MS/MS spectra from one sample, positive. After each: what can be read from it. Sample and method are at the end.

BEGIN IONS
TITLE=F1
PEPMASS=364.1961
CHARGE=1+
129.0543 180 C6H9O3+
171.1008 218 C9H15O3+
201.1117 999 C10H17O4+
215.1276 303 C11H19O4+
229.1432 318 C12H21O4+
257.1742 418 C14H25O4+
329.1954 628
347.1716 436 C16H27O8+
347.2057 481
364.1986 390 precursor
END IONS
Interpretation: C16H30NO8+; most likely C16H26O8 as [M+NH4]+. No structure assigned. Observed at 0.3 min.
Ranked candidates for C16H26O8 [M+NH4]+: 0.45 6-[4-(5-carboxypentanoyloxy)butoxy]-6-oxohexanoic acid, O=C(O)CCCCC(=O)OCCCCOC(=O)CCCCC(=O)O | 0.21 6-[3-(5-carboxypentanoyloxy)butoxy]-6-oxohexanoic acid, CC(CCOC(=O)CCCCC(=O)O)OC(=O)CCCCC(=O)O | 0.06 CC(COC(=O)CCCCC(=O)O)COC(=O)CCCCC(=O)O | 0.28 other

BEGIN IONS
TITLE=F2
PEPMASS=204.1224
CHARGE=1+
79.0555 89
81.0724 97
85.0304 401
95.0870 185
123.0807 611 C8H11O+
141.0923 92
151.0752 278 C9H11O2+
169.0859 795 C9H13O3+
187.0958 479 C9H15O4+
204.1226 999 precursor
END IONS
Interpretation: Ion formula C9H18NO4+; adduct and structure open. Observed at 0.4 min.

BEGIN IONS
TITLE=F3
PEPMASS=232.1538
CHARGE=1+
85.0298 393
91.0554 69
133.1009 163 C10H13+
149.9929 124
151.1108 184
173.0812 153 C8H13O4+
179.1085 80
197.1176 651 C11H17O3+
215.1275 246 C11H19O4+
232.1545 999 precursor
END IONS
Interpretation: Lipid: CAR 4:0 (C11H21NO4, [M+H]+). Observed at 0.4 min.

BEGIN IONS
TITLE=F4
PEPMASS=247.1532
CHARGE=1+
55.0573 59
83.0882 33
97.1021 90 C7H13+
125.0971 152 C8H13O+
135.0021 39
143.0688 38
171.1009 286 C9H15O3+
186.9950 44
229.1432 999 C12H21O4+
247.1534 180 precursor
END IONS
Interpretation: C12H23O5+; most likely C12H22O5 as [M+H]+. No structure assigned. Observed at 0.4 min.
Ranked candidates for C12H22O5 [M+H]+: 0.40 9-(3-hydroxypropoxy)-9-oxononanoic acid, O=C(O)CCCCCCCC(=O)OCCCO | 0.10 9-(2-hydroxypropoxy)-9-oxononanoic acid, CC(O)COC(=O)CCCCCCCC(=O)O | 0.03 9-(2-methoxyethoxy)-9-oxononanoic acid, COCCOC(=O)CCCCCCCC(=O)O | 0.47 other

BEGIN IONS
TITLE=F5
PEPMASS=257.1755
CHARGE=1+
55.0576 66
69.0725 61
83.0874 33
97.1028 58
107.0857 20 C8H11+
125.0961 112 C8H13O+
171.1012 190 C9H15O3+
221.1519 41
239.1636 56 C14H23O3+
257.1748 999 precursor
END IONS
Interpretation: Ion formula C14H25O4+; adduct and structure open. Observed at 0.4 min.
Ranked candidates for C14H24O4 [M+H]+: 0.26 3,3-dimethyl-1,5-dioxacyclotetradecane-6,14-dione, CC1(C)COC(=O)CCCCCCCC(=O)OC1 | 0.13 1,7-dioxacyclohexadecane-8,16-dione, O=C1CCCCCCCC(=O)OCCCCCO1 | 0.61 other

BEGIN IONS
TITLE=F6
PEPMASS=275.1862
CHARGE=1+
55.0577 64
69.0714 52
83.0869 41
97.1024 111
125.0968 202 C8H13O+
171.1018 491 C9H15O3+
221.1543 36
239.1638 43 C14H23O3+
257.1749 999 C14H25O4+
275.1852 265 precursor
END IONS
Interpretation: C14H27O5+; most likely C14H26O5 as [M+H]+. No structure assigned. Likely class: Hydroxy acids and derivatives. Observed at 0.4 min.
Ranked candidates for C14H26O5 [M+H]+: 0.45 neopentyl glycol azelate, CC(C)(CO)COC(=O)CCCCCCCC(=O)O | 0.12 9-(5-hydroxypentoxy)-9-oxononanoic acid, O=C(O)CCCCCCCC(=O)OCCCCCO | 0.43 other

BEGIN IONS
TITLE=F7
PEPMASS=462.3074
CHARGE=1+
125.0964 41 C8H13O+
171.1017 134 C9H15O3+
221.1528 19
239.1652 31
257.1749 445 C14H25O4+
275.1837 18
409.2631 17
427.2693 999 C23H39O7+
445.2807 423 C23H41O8+
462.3059 183 precursor
END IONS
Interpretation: C23H44NO8+; most likely C23H40O8 as [M+NH4]+. No structure assigned. Observed at 0.4 min.
Ranked candidates for C23H40O8 [M+NH4]+: 0.07 CC(C)(COC(=O)CCCCCCCC(=O)O)COC(=O)CCCCCCCC(=O)O (in silico) | 0.07 O=C(O)CCCCCCCC(=O)OCCCCCOC(=O)CCCCCCCC(=O)O (in silico) | 0.86 other

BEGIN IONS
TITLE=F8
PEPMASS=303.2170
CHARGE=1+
69.0727 39
135.1164 103 C10H15+
136.9404 268
138.9389 43
153.1257 78
199.1326 241 C11H19O3+
221.0343 840
268.1647 37
285.2065 999 C16H29O4+
286.1740 37
END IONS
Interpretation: C16H31O5+; most likely C16H30O5 as [M+H]+. No structure assigned. Observed at 0.5 min.

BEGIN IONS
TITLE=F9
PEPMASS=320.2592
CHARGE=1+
129.0694 51 C10H9+
131.0862 85 C10H11+
133.1014 50 C10H13+
145.1008 74 C11H13+
161.0962 54 C11H13O+
183.1163 59
201.1264 64
267.2126 51
285.2182 143
303.2314 999 C20H31O2+
END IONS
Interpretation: Ion formula C20H34NO2+; adduct and structure open. Observed at 0.7 min.

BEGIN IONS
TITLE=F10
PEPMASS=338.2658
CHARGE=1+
91.0560 69
105.0714 74
119.0864 81 C9H11+
131.0864 147 C10H11+
145.1017 97 C11H13+
201.1293 90
267.2119 102 C20H27+
285.2236 213
303.2334 999 C20H31O2+
321.2439 71 C20H33O3+
END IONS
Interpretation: Ion formula C20H36NO3+; adduct and structure open. Observed at 0.8 min.

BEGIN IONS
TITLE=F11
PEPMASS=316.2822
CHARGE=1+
81.0712 43
95.0857 39 C7H11+
123.1179 37 C9H15+
141.1290 37
235.2424 37 C17H31+
245.2275 112 C18H29+
253.2524 74 C17H33O+
263.2385 161 C18H31O+
281.2486 999 C18H33O2+
299.2590 484 C18H35O3+
END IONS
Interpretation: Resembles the [M+NH4]+ spectrum of Nephromopsic acid (CCCCCCCCCCCCCC1OC(=O)C(C)C1C(=O)O, m/z 344.2795); the precursor differs by -CO. So [M+NH4]+ of C18H34O3. The scaffold is a hypothesis. Observed at 1.0 min.

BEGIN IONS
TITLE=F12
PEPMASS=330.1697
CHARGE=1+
65.0393 13
91.0548 639 C7H7+
121.0286 17
149.0228 999 C8H5O3+
205.0849 376
239.0712 59
295.2595 13
313.1429 706 C19H21O4+
313.2211 28
330.1667 32 precursor
END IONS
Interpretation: Ion formula C19H24NO4+; adduct and structure open. Likely class: Benzene and substituted derivatives. Observed at 1.1 min.

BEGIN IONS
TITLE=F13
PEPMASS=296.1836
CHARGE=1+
57.0734 40
121.0289 33
149.0234 999 C8H5O3+
167.0333 12
205.0863 115
223.0964 20
279.1601 225 C16H23O4+
END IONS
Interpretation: [M+NH4]+ of C16H22O4: Dibutyl phthalate, CCCCOC(=O)c1ccccc1C(=O)OCCCC, or an isomer much like it. Likely class: Benzene and substituted derivatives. Observed at 1.1 min.
Ranked candidates for C16H22O4 [M+NH4]+: 0.90 Dibutyl phthalate, CCCCOC(=O)c1ccccc1C(=O)OCCCC | 0.03 Diisobutyl phthalate, CC(C)COC(=O)c1ccccc1C(=O)OCC(C)C | 0.07 other

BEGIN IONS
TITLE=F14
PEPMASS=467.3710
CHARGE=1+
291.2310 177 C19H31O2+
337.2322 117
389.3454 163
395.3232 165
403.3568 259 C27H47O2+
407.3532 130 C26H47O3+
413.3449 575
431.3520 661 C28H47O3+
432.3100 115
449.3638 999 C28H49O4+
END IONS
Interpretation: Ion formula C28H51O5+; adduct and structure open. Observed at 1.1 min.

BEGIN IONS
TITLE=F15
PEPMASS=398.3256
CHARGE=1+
85.0300 104
119.0858 16 C9H11+
135.0810 18 C9H11O+
144.1021 11 C7H14NO2+
207.1020 11 C12H15O3+
208.1048 12
263.1273 12
264.1313 16
339.2517 48 C20H35O4+
398.3274 999 precursor
END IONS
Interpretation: acylcarnitine; CAR 16:1; C23H43NO4; [M+H]+. The chain is known only by its carbons and double bonds. Observed at 1.2 min.

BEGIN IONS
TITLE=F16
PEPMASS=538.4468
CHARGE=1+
95.0859 44 C7H11+
277.2169 58 C18H29O2+
279.2307 33
373.3104 31
393.2960 73
407.3133 77
467.3840 148
485.3970 205 C32H53O3+
503.4079 999 C32H55O4+
521.4146 236
END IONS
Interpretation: C32H60NO5+; most likely C32H56O5 as [M+NH4]+. No structure assigned. Observed at 1.3 min.

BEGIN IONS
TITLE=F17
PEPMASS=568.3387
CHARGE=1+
86.0972 10
104.1077 48 C5H14NO+
125.0000 14 C2H6O4P+
184.0728 274 C5H15NO4P+
258.1100 6
509.2507 8
550.3268 115 C30H49NO6P+
566.5242 7
568.3369 999 precursor
END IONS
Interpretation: Fragments are those of a lysophosphatidylcholine. Mass fits LPC 22:6, C30H50NO7P, as [M+H]+. The chain is known only by its carbons and double bonds. Observed at 1.3 min.

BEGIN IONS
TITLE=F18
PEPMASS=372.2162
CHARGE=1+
119.0863 30
131.0859 40 C10H11+
133.0654 57 C9H9O+
144.0936 69
157.1033 28
159.1169 999 C12H15+
205.1225 264 C13H17O2+
355.1087 70
355.1924 138 C22H27O4+
372.2173 138 precursor
END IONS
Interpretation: C22H30NO4+; most likely C22H26O4 as [M+NH4]+. No structure assigned. Observed at 1.5 min.

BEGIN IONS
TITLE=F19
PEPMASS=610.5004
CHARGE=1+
279.2313 73 C18H31O2+
389.3421 66 C26H45O2+
403.3548 52
435.3464 66 C27H47O4+
461.3627 63
539.4410 81
557.4564 457 C36H61O4+
575.4651 999 C36H63O5+
593.4764 618 C36H65O6+
610.4946 404
END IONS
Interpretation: C36H68NO6+; most likely C36H64O6 as [M+NH4]+. No structure assigned. Observed at 1.6 min.

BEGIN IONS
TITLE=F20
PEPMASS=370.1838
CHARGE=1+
121.0642 33
148.0894 53
149.0960 48 C10H13O+
157.1012 137 C12H13+
165.0900 32
203.1396 53
219.1740 999 C15H23O+
227.1274 93
258.0576 33
370.1820 539 precursor
END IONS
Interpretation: Ion formula C22H28NO2S+; adduct and structure open. Likely class: Benzothiazoles. Observed at 1.6 min.

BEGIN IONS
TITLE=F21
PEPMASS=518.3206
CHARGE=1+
86.0978 16
104.1083 110
146.9819 60 C2H5NaO4P+
313.2734 109 C19H37O3+
415.2210 25
459.2477 999 C21H41NaO7P+
501.3331 13
516.6667 12
518.3207 954 precursor
END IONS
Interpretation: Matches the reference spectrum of LPC 16:0: C24H50NO7P, ion [M+Na]+. The spectrum gives chain length, not branching or attachment site. Class: lysophosphatidylcholine. Observed at 1.7 min.

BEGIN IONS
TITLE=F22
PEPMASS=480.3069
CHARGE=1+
86.0986 26
104.1087 60
125.0007 44 C2H6O4P+
181.0271 53 C5H10O5P+
184.0744 77 C5H15NO4P+
240.0999 66 C8H19NO5P+
308.2958 83 C20H38NO+
339.2908 999 C21H39O3+
419.2584 58 C21H40O6P+
462.2988 354 C23H45NO6P+
END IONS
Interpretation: Ion formula C23H47NO7P+; adduct and structure open. Likely class: Glycerophospholipids. Observed at 1.9 min.

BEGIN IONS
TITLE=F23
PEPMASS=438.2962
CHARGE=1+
89.0606 29
133.0865 50
239.1488 231
266.2847 370 C18H36N+
284.2946 179 C18H38NO+
364.2614 42 C18H39NO4P+
395.2520 19
420.2880 181 C21H43NO5P+
421.3508 95
438.2972 999 precursor
END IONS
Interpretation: Best ion formula, uncertain: C21H45NO6P+. Observed at 2.0 min.

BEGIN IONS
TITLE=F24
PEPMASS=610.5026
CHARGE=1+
279.2309 172 C18H31O2+
327.2268 112
328.2314 102
391.3557 60 C26H47O2+
403.3562 187 C27H47O2+
539.4479 45 C36H59O3+
557.4547 319 C36H61O4+
575.4647 999 C36H63O5+
593.4739 860
610.4974 320
END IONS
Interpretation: C36H68NO6+; most likely C36H64O6 as [M+NH4]+. No structure assigned. Observed at 2.3 min.

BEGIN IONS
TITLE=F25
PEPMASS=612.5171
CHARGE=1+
279.2311 317 C18H31O2+
375.3616 57 C26H47O+
391.3572 131 C26H47O2+
405.3709 136 C27H49O2+
435.3443 191
525.3748 96
559.4716 390 C36H63O4+
577.4821 999 C36H65O5+
595.4931 602 C36H67O6+
612.5156 257 precursor
END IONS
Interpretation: C36H70NO6+; most likely C36H66O6 as [M+NH4]+. No structure assigned. Observed at 2.5 min.

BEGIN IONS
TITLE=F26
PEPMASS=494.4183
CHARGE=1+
235.2056 45 C16H27O+
251.1978 32
253.2197 33
417.3785 38
423.3644 58 C30H47O+
431.3907 50 C29H51O2+
441.3740 333 C30H49O2+
459.3821 299 C30H51O3+
477.3935 999 C30H53O4+
494.4195 410 precursor
END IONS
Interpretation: Best formula C30H52O4 as [M+NH4]+; not identified further. Observed at 2.7 min.

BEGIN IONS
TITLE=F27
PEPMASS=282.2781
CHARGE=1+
69.0723 32
83.0874 37
97.1023 31 C7H13+
121.1014 21 C9H13+
135.1174 38 C10H15+
149.1338 33
180.9781 27
247.2424 111 C18H31+
265.2531 135 C18H33O+
282.2799 999 precursor
END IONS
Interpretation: C18H36NO+; most likely C18H35NO as [M+H]+. No structure assigned. Likely class: Fatty Acyls. Observed at 2.7 min.

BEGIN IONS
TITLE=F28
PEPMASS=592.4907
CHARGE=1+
377.0894 34
389.3419 44 C26H45O2+
403.3549 62
433.1535 73
443.3511 58
461.3623 140 C29H49O4+
521.4340 62 C36H57O2+
539.4467 140 C36H59O3+
557.4556 736 C36H61O4+
575.4672 999 C36H63O5+
END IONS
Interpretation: C36H66NO5+; most likely C36H62O5 as [M+NH4]+. No structure assigned. Observed at 2.7 min.

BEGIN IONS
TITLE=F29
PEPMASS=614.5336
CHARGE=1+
183.1366 33
245.2258 153 C18H29+
263.2370 270 C18H31O+
281.2479 999 C18H33O2+
299.2595 293 C18H35O3+
317.2671 717
561.4894 169 C36H65O4+
579.4975 397 C36H67O5+
597.5062 396 C36H69O6+
614.5300 354 precursor
END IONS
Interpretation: C36H72NO6+; most likely C36H68O6 as [M+NH4]+. No structure assigned. Observed at 2.8 min.

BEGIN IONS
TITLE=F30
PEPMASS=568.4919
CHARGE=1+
265.2170 34
401.3414 39
417.3720 131
479.4224 35
497.4341 164 C34H57O2+
510.2927 31
515.4448 455 C34H59O3+
533.4555 999 C34H61O4+
551.4674 468 C34H63O5+
568.4879 260 precursor
END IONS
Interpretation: Best ion formula, uncertain: C34H66NO5+. Observed at 2.9 min.

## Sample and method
Sample origin: Homo sapiens
Sample metadata: method: positive mode; clinical group: Sudden Infant Death Syndrome; material: postmortem serum
Dataset: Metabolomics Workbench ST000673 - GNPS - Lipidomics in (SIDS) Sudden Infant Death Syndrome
